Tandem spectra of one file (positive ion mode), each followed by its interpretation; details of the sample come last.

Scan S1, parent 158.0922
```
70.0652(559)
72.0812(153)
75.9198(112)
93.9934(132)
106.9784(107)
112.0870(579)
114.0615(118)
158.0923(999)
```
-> Peaks explained: 112.0870 C5H10N3+, 72.0812 C4H10N+, 70.0652 C4H8N+. Likely formula C6H11N3O2 ([M+H]+, ion C6H12N3O2+). Estimated probability 0.93. RT = 7.1 min Energy setting: 50.

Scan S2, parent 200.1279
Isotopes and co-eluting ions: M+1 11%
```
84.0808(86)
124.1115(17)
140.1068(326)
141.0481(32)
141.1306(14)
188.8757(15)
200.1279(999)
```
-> Peaks explained: 140.1068 C8H14NO+, 84.0808 C5H10N+. The ion is C10H18NO3+. Estimated probability 0.99. RT = 7.1 min Energy setting: 50.

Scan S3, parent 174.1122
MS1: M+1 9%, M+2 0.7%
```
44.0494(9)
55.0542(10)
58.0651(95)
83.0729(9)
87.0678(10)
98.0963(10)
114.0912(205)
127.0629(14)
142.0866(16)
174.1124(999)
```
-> The ion is C8H16NO3+. Estimated probability 1.00. RT = 7.1 min Energy setting: 50.
Structure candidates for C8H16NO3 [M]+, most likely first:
COC(=O)C1CC(O)C[N+]1(C)C (in silico): 12%
COC(=O)C1C(O)CC[N+]1(C)C (in silico): 7%
none of these: 81%

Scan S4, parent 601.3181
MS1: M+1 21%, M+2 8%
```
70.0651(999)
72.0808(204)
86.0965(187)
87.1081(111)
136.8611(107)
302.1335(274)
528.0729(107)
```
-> Main product ions: 302.1335 C12H20N3O6+, 86.0965 C5H12N+, 72.0808 C4H10N+, 70.0651 C4H8N+. Likely formula C26H44N6O10 ([M+H]+, ion C26H45N6O10+). Estimated probability 0.97. RT = 7.1 min Energy setting: 50.

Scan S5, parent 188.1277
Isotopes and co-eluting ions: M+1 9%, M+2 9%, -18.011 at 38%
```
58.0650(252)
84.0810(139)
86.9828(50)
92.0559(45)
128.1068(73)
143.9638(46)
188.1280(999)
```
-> The ion is C9H18NO3+. Estimated probability 0.99. RT = 7.2 min Energy setting: 50.
Structure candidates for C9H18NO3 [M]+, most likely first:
CC(=O)OC1CC[N+](C)(C)CCO1 (in silico): 14%
none of these: 86%

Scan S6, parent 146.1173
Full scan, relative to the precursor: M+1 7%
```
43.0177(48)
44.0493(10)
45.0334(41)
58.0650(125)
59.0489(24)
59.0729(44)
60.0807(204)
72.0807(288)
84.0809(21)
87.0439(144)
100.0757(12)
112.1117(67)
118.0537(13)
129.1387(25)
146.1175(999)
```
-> The ion is C7H16NO2+. Estimated probability 1.00. RT = 7.2 min Energy setting: 50.
Structure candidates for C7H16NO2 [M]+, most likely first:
1-carboxypropan-2-yl(trimethyl)azanium, CC(CC(=O)O)[N+](C)(C)C: 26%
2-carboxypropyl(trimethyl)azanium, CC(C[N+](C)(C)C)C(=O)O: 5%
Deoxycarnitine, C[N+](C)(C)CCCC(=O)O: 5%
(2-hydroxy-3-oxobutyl)-trimethylazanium, CC(=O)C(O)C[N+](C)(C)C: 4%
1-acetyloxyethyl(trimethyl)azanium, CC(=O)OC(C)[N+](C)(C)C: 4%
none of these: 56%

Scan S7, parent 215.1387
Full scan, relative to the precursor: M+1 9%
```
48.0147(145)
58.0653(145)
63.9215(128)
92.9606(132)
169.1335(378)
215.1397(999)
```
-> The ion is C10H19N2O3+. Estimated probability 0.94. RT = 7.3 min Energy setting: 50.

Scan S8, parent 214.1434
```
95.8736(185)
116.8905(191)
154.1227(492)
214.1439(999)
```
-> The ion is C11H20NO3+. Estimated probability 0.93. RT = 7.3 min Energy setting: 50.

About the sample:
Organism: Homo sapiens (uninfected)
Instrument: Thermo Orbitrap Exploris 240
Time: 12 h
Dose: 41 µM
Health: uninfected
Material: red blood cells
Run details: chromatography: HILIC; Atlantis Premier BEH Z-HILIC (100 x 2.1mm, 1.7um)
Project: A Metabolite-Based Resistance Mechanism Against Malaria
